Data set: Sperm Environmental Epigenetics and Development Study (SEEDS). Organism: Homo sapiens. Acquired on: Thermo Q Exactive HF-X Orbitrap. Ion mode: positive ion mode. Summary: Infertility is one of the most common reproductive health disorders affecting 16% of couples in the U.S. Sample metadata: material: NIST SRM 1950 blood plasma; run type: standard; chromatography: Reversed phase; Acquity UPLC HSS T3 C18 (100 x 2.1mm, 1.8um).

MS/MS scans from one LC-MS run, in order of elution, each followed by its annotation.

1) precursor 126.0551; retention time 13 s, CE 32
71.050:9[C4H7O+ loss of C2HNO] 80.049:35[C5H6N+ loss of CH2O2] 81.034:14[C5H5O+ loss of CH3NO] 81.044:10 81.070:9 82.065:11[C5H8N+ loss of CO2] 84.045:23[C4H6NO+ loss of C2H2O] 84.081:19 89.940:26 90.904:9 98.060:24[C5H8NO+ loss of CO] 99.004:12 107.951:16 108.045:100[C6H6NO+ loss of H2O] 109.029:20[C6H5O2+ loss of NH3] 113.019:28 116.967:21 126.056:58[precursor]
Annotation: Composition C6H8NO2+; not identified further. Estimated probability 1.00.

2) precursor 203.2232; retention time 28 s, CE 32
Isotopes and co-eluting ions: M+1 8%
58.065:3[C3H8N+] 72.080:2[C4H10N+] 84.081:6[C5H10N+] 84.960:3 112.112:68 129.139:100[C7H17N2+ from *CCCCNCCCN] 160.917:3 172.952:2 174.933:2 184.970:3 185.929:8 188.949:8 203.223:23[precursor]
Annotation: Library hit: Spermine; C10H26N4; [M+H]+; NCCCNCCCCNCCCN.

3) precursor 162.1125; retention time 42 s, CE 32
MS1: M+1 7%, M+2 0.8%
60.081:8[C3H10N+] 72.928:1 85.028:4[C4H5O2+ loss of C3H11NO] 93.955:1 99.044:1[C5H7O2+ loss of C2H9NO] 102.091:5[C5H12NO+ loss of C2H4O2] 103.039:18[C4H7O3+ loss of C3H9N] 117.055:1[C5H9O3+ loss of C2H7N] 162.113:100[precursor]
Annotation: Composition C7H16NO3+; not identified further. Estimated probability 1.00.

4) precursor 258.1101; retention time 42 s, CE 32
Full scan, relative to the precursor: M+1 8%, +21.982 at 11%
86.096:5[C5H12N+] 104.107:100[C5H14NO+] 125.000:11[C2H6O4P+] 184.073:8[C5H15NO4P+ loss of C3H6O2] 258.110:36[precursor]
Annotation: [M]+, C8H21NO6P, C[N+](C)(C)CCOP(=O)(O)OCC(O)CO, Glycero-3-phosphocholine [level 2]

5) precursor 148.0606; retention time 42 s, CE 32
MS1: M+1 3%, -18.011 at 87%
60.081:13[C3H10N+ loss of C2O4] 84.044:100[C4H6NO+ loss of CH2O2 + H2O] 89.049:17 102.055:36[C4H8NO2+ loss of CH2O2] 121.029:27 130.029:11 130.050:24[C5H8NO3+ loss of H2O] 131.054:10
Annotation: Composition C5H10NO4+; not identified further. Likely class: Carboxylic acids and derivatives. Estimated probability 1.00.

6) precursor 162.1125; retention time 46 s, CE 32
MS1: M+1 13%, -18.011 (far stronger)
60.081:9[C3H10N+] 84.960:8 85.028:3[C4H5O2+ loss of C3H11NO] 85.065:4[C5H9O+ loss of C2H7NO2] 98.061:8[C5H8NO+ loss of C2H8O2] 99.044:3[C5H7O2+ loss of C2H9NO] 102.091:5[C5H12NO+ loss of C2H4O2] 103.039:13[C4H7O3+ loss of C3H9N] 103.940:6 115.967:6 116.017:3 116.071:7[C5H10NO2+ loss of C2H6O] 116.106:9[C6H14NO+ loss of CH2O2] 117.055:10[C5H9O3+ loss of C2H7N] 133.978:3 144.065:3 147.958:11 162.113:100[precursor]
Annotation: Composition C7H16NO3+; not identified further. Estimated probability 0.99.
Candidates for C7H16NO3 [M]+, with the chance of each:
- Carnitine, C[N+](C)(C)CC(O)CC(=O)O 0.30
- not listed 0.70

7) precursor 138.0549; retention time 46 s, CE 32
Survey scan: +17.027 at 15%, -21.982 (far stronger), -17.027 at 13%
69.033:2[C4H5O+ loss of C3H3NO] 73.028:2[C3H5O2+ loss of C4H3N] 94.065:4[C6H8N+ loss of CO2] 95.049:3[C6H7O+ loss of HNCO] 96.045:8[C5H6NO+ loss of C2H2O] 110.060:2[C6H8NO+ loss of CO] 121.012:5 121.028:5[C7H5O2+ loss of NH3] 124.039:2[C6H6NO2+ loss of CH2] 138.055:100[precursor]
Annotation: Composition C7H8NO2+; not identified further. Estimated probability 1.00.

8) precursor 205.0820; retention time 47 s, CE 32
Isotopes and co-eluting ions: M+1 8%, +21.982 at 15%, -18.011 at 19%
70.029:24[C3H4NO+] 74.024:18[C2H4NO2+] 90.055:44[C3H8NO2+] 96.044:16[C5H6NO+] 97.028:11[C5H5O2+] 98.060:19[C5H8NO+] 126.056:11[C6H8NO2+ loss of CH5NO3] 127.038:10 130.051:25[C5H8NO3+ loss of C2H5NO2] 139.051:18[C6H7N2O2+ loss of CH6O3] 142.087:12 144.066:30[C6H10NO3+ loss of CH3NO2] 151.051:11[C7H7N2O2+ loss of 3 H2O] 159.077:65[C6H11N2O3+ loss of CH2O2] 169.061:20[C7H9N2O3+ loss of 2 H2O] 170.081:20 187.073:24[C7H11N2O4+ loss of H2O] 205.083:100[precursor]
Annotation: Likely formula C7H12N2O5 ([M+H]+, ion C7H13N2O5+). Estimated probability 0.97.
Candidates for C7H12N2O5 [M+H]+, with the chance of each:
- beta-aspartyl-alanine, CC(NC(=O)CC(N)C(=O)O)C(=O)O 0.09
- Trehalamine, N=C1NC2C(O1)C(O)C(O)C2(O)CO 0.07
- aspartylalanine, CC(NC(=O)C(N)CC(=O)O)C(=O)O 0.05
- not listed 0.79

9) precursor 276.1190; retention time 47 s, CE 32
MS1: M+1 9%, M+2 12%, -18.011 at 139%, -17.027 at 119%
84.045:18[C4H6NO+] 90.055:4[C3H8NO2+] 101.071:4[C4H9N2O+] 114.066:4[C4H8N3O+] 129.863:3 130.050:56[C5H8NO3+] 130.086:4[C6H12NO2+] 132.077:17[C4H10N3O2+] 147.077:38[C5H11N2O3+] 170.056:3[C6H8N3O3+] 173.963:4 186.087:13[C7H12N3O3+ loss of C3H6O3] 205.958:4 216.097:4[C8H14N3O4+ loss of C2H4O2] 218.871:4 248.008:5 258.109:8[C10H16N3O5+ loss of H2O] 276.119:100[precursor]
Annotation: Composition C10H18N3O6+; not identified further. Estimated probability 1.00.

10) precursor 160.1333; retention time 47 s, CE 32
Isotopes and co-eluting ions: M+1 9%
55.055:4[C4H7+] 60.081:12[C3H10N+] 74.060:1[C3H8NO+ loss of C5H10O] 83.049:3[C5H7O+ loss of C3H11NO] 84.960:4 86.060:3[C4H8NO+ loss of C4H10O] 88.039:2[C3H6NO2+ loss of C5H12] 96.938:1 101.060:24[C5H9O2+ loss of C3H9N] 102.947:1 113.024:1 114.055:3 132.065:11 160.133:100[precursor]
Annotation: Composition C8H18NO2+; not identified further. Estimated probability 1.00.

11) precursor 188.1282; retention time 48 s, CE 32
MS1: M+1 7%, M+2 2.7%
58.065:4[C3H8N+] 72.937:1 90.948:2 114.092:6[C6H12NO+ loss of C3H6O2] 118.954:1 128.071:3[C6H10NO2+ loss of C3H8O] 132.957:1 142.051:1 142.086:2[C7H12NO2+ loss of C2H6O] 145.997:1 170.112:1 170.991:1 171.148:1 173.995:3 174.985:1 188.128:100[precursor]
Annotation: Composition C9H18NO3+; not identified further. Estimated probability 0.97.

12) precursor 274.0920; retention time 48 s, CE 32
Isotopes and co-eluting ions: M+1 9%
60.044:14[C2H6NO+] 83.955:10 121.029:100[C7H5O2+] 123.044:12[C7H7O2+] 151.039:15[C8H7O3+] 166.051:17[C8H8NO3+] 167.034:62[C8H7O4+] 179.034:27[C9H7O4+ loss of C2H9NO3] 196.059:18 197.045:55[C9H9O5+ loss of C2H7NO2] 214.071:11[C9H12NO5+ loss of C2H4O2] 232.083:16[C9H14NO6+ loss of C2H2O] 256.085:15 274.093:56[precursor]
Annotation: Composition C11H16NO7+; not identified further. Estimated probability 1.00.
Candidates, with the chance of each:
- N-acetylneuraminate, CC(=O)NC1C(O)CC(O)(C(=O)O)OC1C(O)C(O)CO as [M+H-2H2O]+ 0.30
- 5-N-Acetyl-2-deoxy-2,3-didehydro-neuraminic acid, CC(=O)NC1C(O)C=C(C(=O)O)OC1C(O)C(O)CO as [M+H-H2O]+ 0.18
- CC(=O)NC1C2CC(O)(OC1C(O)C(O)CO)C(=O)O2 as [M+H-H2O]+ 0.04
- not listed 0.48

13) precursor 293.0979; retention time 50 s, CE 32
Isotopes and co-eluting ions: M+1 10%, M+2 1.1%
74.060:2[C3H8NO+] 86.060:5[C4H8NO+] 88.040:4[C3H6NO2+] 102.055:2[C4H8NO2+] 114.055:8[C5H8NO2+] 132.066:51[C5H10NO3+] 160.061:100[C6H10NO4+ from *CCN(CC(=O)O)CC(=O)O] 247.092:3[C9H15N2O6+ loss of CH2O2] 293.098:16[precursor]
Annotation: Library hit: EDTA; C10H16N2O8; [M+H]+; O=C(O)CN(CCN(CC(=O)O)CC(=O)O)CC(=O)O.

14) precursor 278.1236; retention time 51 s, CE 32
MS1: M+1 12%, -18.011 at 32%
70.066:7[C4H8N+] 84.081:11[C5H10N+] 85.028:6[C4H5O2+] 112.076:9[C6H10NO+] 116.071:36[C5H10NO2+] 128.071:22[C6H10NO2+] 148.861:7 158.082:15[C7H12NO3+] 209.796:6 214.108:10[C10H16NO4+ loss of CH2O2 + H2O] 232.118:22[C10H18NO5+ loss of CH2O2] 242.102:47[C11H16NO5+ loss of 2 H2O] 260.113:100[C11H18NO6+ loss of H2O] 261.891:21 263.907:10 278.124:22[precursor]
Annotation: Likely formula C11H19NO7 ([M+H]+, ion C11H20NO7+). Estimated probability 0.96.
Candidates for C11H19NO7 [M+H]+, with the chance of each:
- N-(1-Deoxy-1-fructosyl)proline, O=C(O)C1CCCN1CC1(O)OC(CO)C(O)C1O 0.27
- O=C(O)C1CCCN1CC1(O)OCC(O)C(O)C1O 0.16
- O=C(OCC1OC(O)C(O)C(O)C1O)C1CCCN1 0.04
- O=CC(O)C(O)C(O)C(O)CN1CCCC1C(=O)O (in silico) 0.04
- not listed 0.49

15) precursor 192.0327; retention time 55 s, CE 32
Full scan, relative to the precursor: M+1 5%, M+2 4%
58.995:3 83.930:3 86.990:6[C3H3OS+] 88.039:18[C3H6NO2+] 100.022:17[C4H6NS+ loss of C2H4O4] 102.948:3 105.001:11[C3H5O2S+ loss of C3H5NO2] 127.956:10[C4O3S+•] 129.000:3 141.935:4 144.959:2 145.968:15 146.027:100[C5H8NO2S+ loss of CH2O2] 159.946:10 163.978:4 175.006:4[C6H7O4S+ loss of NH3] 177.956:16 192.032:13[precursor]
Annotation: Likely formula C6H9NO4S ([M+H]+, ion C6H10NO4S+). Estimated probability 0.95.
Candidates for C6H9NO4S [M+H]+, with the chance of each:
- 2-methyl-1,3-thiazolidine-2,4-dicarboxylic acid, CC1(C(=O)O)NC(C(=O)O)CS1 0.50
- 2-(carboxymethyl)-1,3-thiazolidine-4-carboxylic acid, O=C(O)CC1NC(C(=O)O)CS1 0.08
- 2-methyl-1,3-thiazolidine-2,5-dicarboxylic acid, CC1(C(=O)O)NCC(C(=O)O)S1 0.05
- thiomorpholine-3,5-dicarboxylic acid, O=C(O)C1CSCC(C(=O)O)N1 0.04
- not listed 0.33

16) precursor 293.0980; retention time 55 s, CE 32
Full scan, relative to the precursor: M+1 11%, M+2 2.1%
74.060:3[C3H8NO+] 86.060:4[C4H8NO+] 88.039:5[C3H6NO2+] 102.055:2[C4H8NO2+] 114.055:6[C5H8NO2+] 132.066:50[C5H10NO3+] 160.061:100[C6H10NO4+ from *CCN(CC(=O)O)CC(=O)O] 247.091:3 293.098:18[precursor]
Annotation: [M+H]+ of EDTA (C10H16N2O8); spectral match. O=C(O)CN(CCN(CC(=O)O)CC(=O)O)CC(=O)O

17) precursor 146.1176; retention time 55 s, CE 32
58.996:10 60.056:15 74.953:9 86.060:60[C4H8NO+ loss of C3H8O] 86.096:84[C5H12N+ loss of C2H4O2] 86.990:11 87.044:100[C4H7O2+ loss of C3H9N] 90.948:17 100.022:94 104.071:31[C4H10NO2+ loss of C3H6] 105.000:26 111.056:15 118.943:20 128.035:11 128.082:23 129.066:8 136.953:9 146.118:88[precursor]
Annotation: Composition C7H16NO2+; not identified further. Estimated probability 0.92.

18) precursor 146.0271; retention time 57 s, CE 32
56.943:8 58.996:13[C2H3S+ loss of C3H5NO2] 72.937:10 74.953:11 86.060:13[C4H8NO+ loss of COS] 86.096:18 86.990:16[C3H3OS+ loss of C2H5NO] 87.044:28[C4H7O2+ loss of CHNS] 88.932:8 90.948:25 100.022:100[C4H6NS+ loss of CH2O2] 101.060:13 104.070:8 105.000:28[C3H5O2S+ loss of C2H3N] 118.066:10 118.942:19 136.953:9 146.028:51[precursor]
Annotation: Composition C5H8NO2S+; not identified further. Likely class: Carboxylic acids and derivatives. May be an in-source fragment. Estimated probability 0.98.

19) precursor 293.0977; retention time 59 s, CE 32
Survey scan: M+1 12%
74.060:2[C3H8NO+] 86.060:6[C4H8NO+] 88.039:4[C3H6NO2+] 114.055:6[C5H8NO2+] 132.066:54[C5H10NO3+] 160.061:100[C6H10NO4+ from *CCN(CC(=O)O)CC(=O)O] 247.095:3 293.098:17[precursor]
Annotation: [M+H]+, C10H16N2O8, O=C(O)CN(CCN(CC(=O)O)CC(=O)O)CC(=O)O, EDTA [level 2]

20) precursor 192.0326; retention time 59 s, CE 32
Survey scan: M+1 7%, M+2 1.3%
58.995:3 83.930:3 86.990:7[C3H3OS+] 88.039:17[C3H6NO2+] 100.022:17[C4H6NS+ loss of C2H4O4] 102.948:3 105.001:10[C3H5O2S+ loss of C3H5NO2] 127.956:11[C4O3S+•] 129.000:3 141.935:4 144.958:3 145.968:14 146.027:100[C5H8NO2S+ loss of CH2O2] 159.946:10 163.976:4 175.005:5 177.956:13 192.032:11[precursor]
Annotation: Likely formula C6H9NO4S ([M+H]+, ion C6H10NO4S+). Estimated probability 0.95.
Candidates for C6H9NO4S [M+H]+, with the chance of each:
- 2-methyl-1,3-thiazolidine-2,4-dicarboxylic acid, CC1(C(=O)O)NC(C(=O)O)CS1 0.50
- 2-(carboxymethyl)-1,3-thiazolidine-4-carboxylic acid, O=C(O)CC1NC(C(=O)O)CS1 0.08
- 2-methyl-1,3-thiazolidine-2,5-dicarboxylic acid, CC1(C(=O)O)NCC(C(=O)O)S1 0.05
- thiomorpholine-3,5-dicarboxylic acid, O=C(O)C1CSCC(C(=O)O)N1 0.04
- not listed 0.33

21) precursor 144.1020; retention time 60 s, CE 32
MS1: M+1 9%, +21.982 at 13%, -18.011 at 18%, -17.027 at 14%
84.960:3 98.097:92[C6H12N+ loss of CH2O2] 130.982:4 144.102:100[precursor]
Annotation: Composition C7H14NO2+; not identified further. Estimated probability 1.00.

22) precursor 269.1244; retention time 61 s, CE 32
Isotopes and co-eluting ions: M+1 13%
72.044:5[C3H6NO+] 95.061:2[C5H7N2+] 110.071:96[C5H8N3+ histidine immonium] 114.055:12[C5H8NO2+ from *C(=O)CCNC(C)=O] 156.077:100[C6H10N3O2+ from *NC(Cc1cnc[nH]1)C(=O)O] 164.082:3[C8H10N3O+] 210.085:4 223.120:12[C10H15N4O2+ loss of CH2O2] 251.113:6[C11H15N4O3+ loss of H2O] 269.127:30[precursor]
Annotation: Putatively N-Acetyl-L-carnosine (C11H16N4O4, [M+H]+): CC(=O)NCCC(=O)NC(Cc1cnc[nH]1)C(=O)O

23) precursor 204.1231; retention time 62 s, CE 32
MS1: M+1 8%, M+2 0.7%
60.081:13[C3H10N+] 79.921:3 85.028:100[C4H5O2+] 144.102:5[C7H14NO2+ loss of C2H4O2] 145.050:24[C6H9O4+ loss of C3H9N] 204.123:83[precursor]
Annotation: Composition C9H18NO4+; not identified further. Estimated probability 1.00.

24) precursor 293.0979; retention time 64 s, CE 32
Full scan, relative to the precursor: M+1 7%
74.060:2[C3H8NO+] 86.060:5[C4H8NO+] 88.039:4[C3H6NO2+] 114.056:7[C5H8NO2+] 132.042:2 132.066:56[C5H10NO3+] 160.061:100[C6H10NO4+ from *CCN(CC(=O)O)CC(=O)O] 166.944:3 247.091:3 264.931:2 293.098:17[precursor]
Annotation: EDTA, C10H16N2O8, [M+H]+, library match (level 2). SMILES O=C(O)CN(CCN(CC(=O)O)CC(=O)O)CC(=O)O

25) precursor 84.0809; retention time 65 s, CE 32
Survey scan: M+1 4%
55.055:2[C4H7+ loss of CH3N] 56.050:24[C3H6N+ loss of C2H4] 56.965:1 57.070:3[C4H9+ loss of HCN] 62.902:1 67.054:7[C5H7+ loss of NH3] 69.057:2 71.952:5 82.065:2 84.081:100[precursor]
Annotation: Composition C5H10N+; not identified further. Estimated probability 1.00.

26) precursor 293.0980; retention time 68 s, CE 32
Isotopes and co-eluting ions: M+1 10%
86.060:4[C4H8NO+] 88.039:4[C3H6NO2+] 102.055:2[C4H8NO2+] 114.055:8[C5H8NO2+] 132.066:53[C5H10NO3+] 160.061:100[C6H10NO4+ from *CCN(CC(=O)O)CC(=O)O] 166.943:2 174.902:4 192.913:3 220.907:3 246.993:3 247.092:3 293.096:17[precursor]
Annotation: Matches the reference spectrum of EDTA. Formula C10H16N2O8, ion [M+H]+, structure O=C(O)CN(CCN(CC(=O)O)CC(=O)O)CC(=O)O.

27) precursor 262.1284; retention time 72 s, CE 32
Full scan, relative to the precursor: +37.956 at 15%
72.081:28[C4H10N+] 84.081:12[C5H10N+] 85.028:6[C4H5O2+] 97.028:9[C5H5O2+] 102.092:6[C5H12NO+] 112.040:6[C5H6NO2+] 118.086:24[C5H12NO2+] 127.039:14[C6H7O3+] 130.087:16[C6H12NO2+] 143.058:7 161.068:8 196.096:8 198.112:23[C10H16NO3+ loss of CH2O2 + H2O] 216.123:83[C10H18NO4+ loss of CH2O2] 234.133:16[C10H20NO5+ loss of CO] 244.118:71[C11H18NO5+ loss of H2O] 249.021:8 262.129:100[precursor]
Annotation: Composition C11H20NO6+; not identified further. Estimated probability 1.00.

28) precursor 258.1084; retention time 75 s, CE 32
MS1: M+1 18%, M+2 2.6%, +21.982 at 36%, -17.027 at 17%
84.044:100[C4H6NO+] 104.107:29 129.066:22[C5H9N2O2+] 130.050:54[C5H8NO3+] 147.076:11[C5H11N2O3+] 154.969:4 167.082:4[C8H11N2O2+ loss of C2H5NO3] 184.073:4 185.930:4 195.077:13[C9H11N2O3+ loss of CH5NO2] 202.912:4 203.937:4 212.102:7 213.087:8[C9H13N2O4+ loss of CH3NO] 223.072:19[C10H11N2O4+ loss of H2O + NH3] 240.097:8 241.082:45[C10H13N2O5+ loss of NH3] 258.108:26[precursor]
Annotation: Composition C10H16N3O5+; not identified further. This ion alone may not settle the call. Estimated probability 0.96.

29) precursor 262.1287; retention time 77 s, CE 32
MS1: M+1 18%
60.081:11[C3H10N+] 85.028:61[C4H5O2+] 101.023:4[C4H5O3+] 103.039:6[C4H7O3+] 144.102:5[C7H14NO2+] 203.055:8[C8H11O6+ loss of C3H9N] 216.995:4 220.105:3 262.129:100[precursor]
Annotation: C11H19NO6, seen as [M+H]+: CAR 4:1;O2.
